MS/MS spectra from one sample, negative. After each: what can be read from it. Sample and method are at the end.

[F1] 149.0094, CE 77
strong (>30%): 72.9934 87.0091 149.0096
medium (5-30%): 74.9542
Ion formula C4H5O6-; adduct and structure open. It comes off at 13.4 min.
Fragment ions: 149.0096 = C4H5O6- (precursor); 87.0091 = C3H3O3- (loss of CH2O3); 72.9934 = C2HO3- (loss of C2H4O3)

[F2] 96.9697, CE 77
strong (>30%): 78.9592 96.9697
Ion formula H2O4P-; adduct and structure open. May be an in-source fragment. It comes off at 12.8 min.
Fragment ions: 96.9697 = H2O4P- (precursor); 78.9592 = O3P- (loss of H2O)

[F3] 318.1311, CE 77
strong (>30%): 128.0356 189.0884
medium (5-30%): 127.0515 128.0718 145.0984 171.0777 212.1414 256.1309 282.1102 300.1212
Ion formula C12H20N3O7-; adduct and structure open. Class: Carboxylic acids and derivatives. It comes off at 13.9 min.
Fragment ions: 300.1212 = C12H18N3O6- (loss of H2O); 282.1102 = C12H16N3O5- (loss of 2 H2O); 256.1309 = C11H18N3O4- (loss of CH2O3); 212.1414 = C10H18N3O2- (loss of C2H2O5); 189.0884 = C7H13N2O4- (loss of C5H7NO3); 171.0777 = C7H11N2O3- (loss of C5H9NO4); 145.0984 = C6H13N2O2- (loss of C6H7NO5); 128.0718 = C6H10NO2- (loss of C6H10N2O5); 128.0356 = C5H6NO3- (loss of C7H14N2O4); 127.0515 = C5H7N2O2- (loss of C7H13NO5)

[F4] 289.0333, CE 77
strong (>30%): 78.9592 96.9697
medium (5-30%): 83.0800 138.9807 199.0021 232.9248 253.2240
C7H14O10P-; most likely C7H15O10P as [M-H]-. No structure assigned. Class: Organooxygen compounds. It comes off at 13.0 min.
Structure candidates for C7H15O10P [M-H]-, most likely first: O=C(C(O)C(O)CO)C(O)C(O)COP(=O)(O)O: 29%; O=P(O)(O)OCC1(O)OC(CO)C(O)C(O)C1O: 9%; glycero-manno-heptose 7-phosphate, O=P(O)(O)OCC(O)C1OC(O)C(O)C(O)C1O: 6%; glycero-manno-heptose 1-phosphate, O=P(O)(O)OC1OC(C(O)CO)C(O)C(O)C1O: 4%; something else: 52%
Fragment ions: 199.0021 = C4H8O7P- (loss of C3H6O3); 138.9807 = C2H4O5P- (loss of C5H10O5); 96.9697 = H2O4P- (loss of C7H12O6); 78.9592 = O3P-

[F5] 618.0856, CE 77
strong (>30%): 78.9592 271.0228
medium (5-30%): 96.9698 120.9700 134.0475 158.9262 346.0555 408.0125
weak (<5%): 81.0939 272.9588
Ion formula C17H26N5O16P2-; adduct and structure open. Class: Purine nucleotides. It comes off at 12.7 min.
Fragment ions: 271.0228 = C7H12O9P-; 134.0475 = C5H4N5-; 120.9700 = C2H2O4P-; 96.9698 = H2O4P-; 78.9592 = O3P-

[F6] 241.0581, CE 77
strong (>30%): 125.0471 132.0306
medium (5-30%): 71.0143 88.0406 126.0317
C8H9N4O5-; most likely C8H10N4O5 as [M-H]-. No structure assigned. Class: Carboxylic acids and derivatives. It comes off at 13.5 min.
Structure candidates for C8H10N4O5 [M-H]-, most likely first: 2-[[2-(1,2,4-triazol-1-yl)acetyl]amino]butanedioic acid, O=C(O)CC(NC(=O)Cn1cncn1)C(=O)O: 38%; 2-[[2-(triazol-1-yl)acetyl]amino]butanedioic acid, O=C(O)CC(NC(=O)Cn1ccnn1)C(=O)O: 4%; something else: 58%
Fragment ions: 132.0306 = C4H6NO4- (loss of C4H3N3O); 126.0317 = C4H4N3O2- (loss of C4H5NO3); 125.0471 = C4H5N4O- (loss of C4H4O4); 88.0406 = C3H6NO2- (loss of C5H3N3O3); 71.0143 = C3H3O2- (loss of C5H6N4O3)

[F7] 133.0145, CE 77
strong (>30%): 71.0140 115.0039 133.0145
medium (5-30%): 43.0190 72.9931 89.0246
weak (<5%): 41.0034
Neutral formula C4H6O5 ([M-H]-); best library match Malic acid, SMILES O=C(O)CC(O)C(=O)O. (Organic acids and derivatives / Hydroxy acids and derivatives). It comes off at 13.5 min.
Fragment ions: 133.0145 = C4H5O5- (precursor); 115.0039 = C4H3O4- (loss of H2O); 89.0246 = C3H5O3- (loss of CO2); 72.9931 = C2HO3- (loss of C2H4O2); 71.0140 = C3H3O2- (loss of CH2O3); 43.0190 = C2H3O- (loss of C2H2O4); 41.0034 = C2HO- (loss of C2H4O4)

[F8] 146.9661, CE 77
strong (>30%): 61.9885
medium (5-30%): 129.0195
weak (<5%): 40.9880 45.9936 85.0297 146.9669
No confident match or formula. It comes off at 13.3 min.

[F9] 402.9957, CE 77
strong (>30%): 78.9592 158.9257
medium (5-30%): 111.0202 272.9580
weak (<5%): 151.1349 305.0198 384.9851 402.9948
Uridine 5'-diphosphate, C9H14N2O12P2, [M-H]-, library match (level 2). SMILES O=c1ccn(C2OC(COP(=O)(O)OP(=O)(O)O)C(O)C2O)c(=O)[nH]1. Belongs to Pyrimidine nucleotides. It comes off at 13.2 min.
Fragment ions: 402.9948 = C9H13N2O12P2- (precursor); 384.9851 = C9H11N2O11P2- (loss of H2O); 272.9580 = C5H7O9P2- (loss of C4H6N2O3); 111.0202 = C4H3N2O2- (*n1ccc(=O)[nH]c1=O); 78.9592 = O3P- metaphosphate

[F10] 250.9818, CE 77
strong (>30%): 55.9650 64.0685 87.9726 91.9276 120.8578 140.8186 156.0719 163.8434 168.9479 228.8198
No confident match or formula. It comes off at 13.5 min.

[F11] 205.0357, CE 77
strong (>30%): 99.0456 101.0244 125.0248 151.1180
C7H9O7-; most likely C7H10O7 as [M-H]-. No structure assigned. Class: Carboxylic acids and derivatives. It comes off at 13.5 min.
Structure candidates for C7H10O7 [M-H]-, most likely first: 3-(carboxymethyl)-3-hydroxypentanedioic acid, O=C(O)CC(O)(CC(=O)O)CC(=O)O: 29%; Homocitric acid, O=C(O)CCC(O)(CC(=O)O)C(=O)O: 26%; something else: 45%
Fragment ions: 125.0248 = C6H5O3- (loss of CH4O4); 101.0244 = C4H5O3- (loss of C3H4O4); 99.0456 = C5H7O2- (loss of C2H2O5)

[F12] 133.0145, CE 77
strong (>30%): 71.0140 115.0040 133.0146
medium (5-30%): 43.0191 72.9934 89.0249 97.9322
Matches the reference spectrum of Malic acid. Formula C4H6O5, ion [M-H]-, structure OC(CC(=O)O)C(=O)O. Compound class: Organic acids and derivatives / Hydroxy acids and derivatives. It comes off at 12.8 min.
Fragment ions: 133.0146 = C4H5O5- (precursor); 115.0040 = C4H3O4- (loss of H2O); 89.0249 = C3H5O3- (loss of CO2); 72.9934 = C2HO3- (loss of C2H4O2); 71.0140 = C3H3O2- (loss of CH2O3); 43.0191 = C2H3O- (loss of C2H2O4)

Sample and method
Source: Escherichia coli
Instrument: Thermo Orbitrap Exploris 240
This injection: time: 2 h; dose: 4x MIC; strain: clinical isolate; material: bacterial cell pellet
Data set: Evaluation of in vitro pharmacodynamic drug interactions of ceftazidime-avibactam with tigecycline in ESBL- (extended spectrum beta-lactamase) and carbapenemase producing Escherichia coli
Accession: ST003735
